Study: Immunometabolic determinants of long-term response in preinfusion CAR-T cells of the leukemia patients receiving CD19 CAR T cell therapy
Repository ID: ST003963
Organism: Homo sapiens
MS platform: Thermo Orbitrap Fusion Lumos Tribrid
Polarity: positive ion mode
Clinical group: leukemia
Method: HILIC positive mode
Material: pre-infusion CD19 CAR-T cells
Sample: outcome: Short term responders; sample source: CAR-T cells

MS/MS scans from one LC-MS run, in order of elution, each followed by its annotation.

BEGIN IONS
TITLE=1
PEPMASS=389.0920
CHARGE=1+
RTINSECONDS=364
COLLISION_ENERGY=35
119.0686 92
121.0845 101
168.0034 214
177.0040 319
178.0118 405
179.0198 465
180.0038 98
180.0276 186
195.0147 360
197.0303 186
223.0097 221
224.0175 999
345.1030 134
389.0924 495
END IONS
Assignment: Not annotated.

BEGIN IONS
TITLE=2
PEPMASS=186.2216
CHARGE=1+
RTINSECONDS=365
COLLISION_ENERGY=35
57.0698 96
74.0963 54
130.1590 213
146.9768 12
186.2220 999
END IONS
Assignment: Composition C12H28N+; not identified further.
Assigned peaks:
  57.0698 = C4H9+
  74.0963 = C4H12N+
  130.1590 = C8H20N+ (C4H8 lost)
  186.2220 = C12H28N+ (precursor)

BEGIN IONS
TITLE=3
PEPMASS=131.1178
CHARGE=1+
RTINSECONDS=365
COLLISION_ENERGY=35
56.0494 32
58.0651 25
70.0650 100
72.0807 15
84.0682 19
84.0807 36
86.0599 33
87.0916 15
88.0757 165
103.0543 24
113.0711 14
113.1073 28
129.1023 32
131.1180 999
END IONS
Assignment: Tentative: 1-Piperazineethanol (C6H14N2O, [M+H]+), OCCN1CCNCC1, or a close isomer.
Assigned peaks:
  56.0494 = C3H6N+ (C3H9NO lost)
  58.0651 = C3H8N+ (C3H7NO lost)
  70.0650 = C4H8N+ (C2H7NO lost)
  84.0807 = C5H10N+ (CH5NO lost)
  88.0757 = C4H10NO+ (C2H5N lost)
  113.1073 = C6H13N2+ (H2O lost)
  131.1180 = C6H15N2O+ (precursor)

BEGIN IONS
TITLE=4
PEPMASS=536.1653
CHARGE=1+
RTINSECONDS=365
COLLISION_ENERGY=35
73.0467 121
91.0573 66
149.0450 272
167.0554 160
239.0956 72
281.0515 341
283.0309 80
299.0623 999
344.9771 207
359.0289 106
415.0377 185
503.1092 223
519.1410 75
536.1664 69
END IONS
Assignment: No annotation.

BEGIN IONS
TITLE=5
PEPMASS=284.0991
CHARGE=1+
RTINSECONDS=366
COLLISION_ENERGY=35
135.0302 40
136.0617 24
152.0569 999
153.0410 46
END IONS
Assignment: Ion C10H14N5O5+, likely [M+H]+ of C10H13N5O5; structure open. Class: Purine nucleosides.
Assigned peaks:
  135.0302 = C5H3N4O+
  152.0569 = C5H6N5O+
  153.0410 = C5H5N4O2+
Ranked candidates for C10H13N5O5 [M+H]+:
  0.35 Guanosine, Nc1nc2c(ncn2C2OC(CO)C(O)C2O)c(=O)[nH]1
  0.65 other

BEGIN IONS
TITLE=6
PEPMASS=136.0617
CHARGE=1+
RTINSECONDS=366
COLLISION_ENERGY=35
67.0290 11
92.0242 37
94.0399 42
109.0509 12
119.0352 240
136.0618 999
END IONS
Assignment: Level 2: Adenine | C5H5N5 | [M+H]+ | Nc1ncnc2[nH]cnc12.
Assigned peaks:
  67.0290 = C3H3N2+ (C2H3N3 lost)
  92.0242 = C4H2N3+ (CH4N2 lost)
  94.0399 = C4H4N3+ (CH2N2 lost)
  109.0509 = C4H5N4+ (HCN lost)
  119.0352 = C5H3N4+ (NH3 lost)
  136.0618 = C5H6N5+ (precursor)

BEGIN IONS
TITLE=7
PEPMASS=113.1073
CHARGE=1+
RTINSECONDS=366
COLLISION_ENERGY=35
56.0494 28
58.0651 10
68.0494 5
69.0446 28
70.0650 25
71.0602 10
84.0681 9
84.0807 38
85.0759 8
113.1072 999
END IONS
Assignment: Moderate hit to 1,4-Diazabicyclo[2.2.2]octane, C1CN2CCN1CC2; C6H12N2 as [M+H]+. The formula is firmer than the structure.
Assigned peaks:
  56.0494 = C3H6N+ (C3H7N lost)
  58.0651 = C3H8N+ (C3H5N lost)
  70.0650 = C4H8N+ (C2H5N lost)
  84.0807 = C5H10N+ (CH3N lost)
  113.1072 = C6H13N2+ (precursor)

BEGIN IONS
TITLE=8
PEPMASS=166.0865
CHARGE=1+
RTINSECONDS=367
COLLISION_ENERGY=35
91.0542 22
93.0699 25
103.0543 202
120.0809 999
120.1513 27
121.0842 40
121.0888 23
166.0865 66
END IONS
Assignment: Phenylalanine, C9H11NO2, [M+H]+, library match (level 2). SMILES NC(Cc1ccccc1)C(=O)O. Compound class: Organic acids and derivatives > Carboxylic acids and derivatives.
Assigned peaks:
  91.0542 = C7H7+ (C2H5NO2 lost)
  93.0699 = C7H9+ (C2H3NO2 lost)
  103.0543 = C8H7+ (CH5NO2 lost)
  120.0809 = C8H10N+ (CH2O2 lost)
  166.0865 = C9H12NO2+ (precursor)

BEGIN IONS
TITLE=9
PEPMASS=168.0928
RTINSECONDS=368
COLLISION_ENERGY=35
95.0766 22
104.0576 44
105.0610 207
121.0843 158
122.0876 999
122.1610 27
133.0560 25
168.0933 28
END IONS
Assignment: Unknown.

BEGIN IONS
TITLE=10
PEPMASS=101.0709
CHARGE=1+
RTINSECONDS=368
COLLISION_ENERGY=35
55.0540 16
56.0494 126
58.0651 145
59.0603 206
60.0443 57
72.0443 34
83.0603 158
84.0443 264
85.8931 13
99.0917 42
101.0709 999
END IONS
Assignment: Ion C4H9N2O+, likely [M+H]+ of C4H8N2O; structure open.
Assigned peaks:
  56.0494 = C3H6N+ (CH3NO lost)
  58.0651 = C3H8N+ (HNCO lost)
  59.0603 = C2H7N2+ (C2H2O lost)
  60.0443 = C2H6NO+ (C2H3N lost)
  72.0443 = C3H6NO+ (CH3N lost)
  83.0603 = C4H7N2+ (H2O lost)
  84.0443 = C4H6NO+ (NH3 lost)
  101.0709 = C4H9N2O+ (precursor)

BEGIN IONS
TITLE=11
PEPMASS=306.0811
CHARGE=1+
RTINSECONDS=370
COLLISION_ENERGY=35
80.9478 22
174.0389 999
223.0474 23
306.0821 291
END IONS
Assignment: Ion C10H13N5NaO5+, likely [M+Na]+ of C10H13N5O5; structure open. Class: Purine nucleosides. This ion alone may not settle the call.
Assigned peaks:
  174.0389 = C5H5N5NaO+
  306.0821 = C10H13N5NaO5+ (precursor)

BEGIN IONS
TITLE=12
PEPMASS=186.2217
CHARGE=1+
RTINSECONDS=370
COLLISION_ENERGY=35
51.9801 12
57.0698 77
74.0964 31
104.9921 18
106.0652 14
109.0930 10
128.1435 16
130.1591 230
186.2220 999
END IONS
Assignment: Composition C12H28N+; not identified further. Class: Organonitrogen compounds.
Assigned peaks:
  57.0698 = C4H9+
  74.0964 = C4H12N+
  128.1435 = C8H18N+ (C4H10 lost)
  130.1591 = C8H20N+ (C4H8 lost)
  186.2220 = C12H28N+ (precursor)
